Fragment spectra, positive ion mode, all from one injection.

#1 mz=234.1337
strong (>30%): 217.1077 [C10H17O5+ (NH3 lost)]
medium (5-30%): 173.0813 [C8H13O4+ (C2H7NO lost)]
weak (<5%): 81.0329 [C5H5O+]
-> Composition C10H20NO5+; not identified further. RT = 385 s.
Possible structures for C10H16O5 [M+NH4]+ (probability): 0.12 Lactone G (AA-DEG), O=C1CCCCC(=O)OCCOCCO1; 0.88 something else

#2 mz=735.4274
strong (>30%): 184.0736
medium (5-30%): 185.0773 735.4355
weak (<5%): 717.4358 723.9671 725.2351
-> No confident match or formula. RT = 393 s

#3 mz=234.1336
strong (>30%): 217.1072 [C10H17O5+ (NH3 lost)]
medium (5-30%): 173.0816 [C8H13O4+ (C2H7NO lost)]
weak (<5%): 53.0406 119.8996
-> Composition C10H20NO5+; not identified further. RT = 406 s

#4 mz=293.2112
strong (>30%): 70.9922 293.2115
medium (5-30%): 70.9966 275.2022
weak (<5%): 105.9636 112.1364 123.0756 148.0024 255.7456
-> Unknown. RT = 439 s

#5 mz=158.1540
strong (>30%): 158.1542 [C9H20NO+ precursor]
medium (5-30%): 102.0919 [C5H12NO+ (C4H8 lost)]
weak (<5%): 57.0708 [C4H9+] 72.0817 [C4H10N+ (C5H10O lost)]
-> Ion C9H20NO+, likely [M+H]+ of C9H19NO; structure open. RT = 441 s.
Possible structures for C9H19NO [M+H]+ (probability): 0.13 N-tert-butyl-2,2-dimethylpropanamide, CC(C)(C)NC(=O)C(C)(C)C; 0.87 something else

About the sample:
Acquired on: Q Exactive
Study design: LC-MS/MS data from mouse whole brain lipid extracts and lipid standard mixes were acquired to support FDR-controlled metabolite annotation for imaging mass spectrometry. The runs differ mainly in collision energy and sample type (brain extract vs standard mix).
Preparation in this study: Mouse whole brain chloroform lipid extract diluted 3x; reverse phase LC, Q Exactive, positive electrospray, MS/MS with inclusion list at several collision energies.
This injection: run type: standard; material: lipid standard mix
Study: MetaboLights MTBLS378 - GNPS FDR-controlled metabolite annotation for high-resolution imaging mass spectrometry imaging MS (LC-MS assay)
Keywords: GNPS Metabolomics MetaboLights
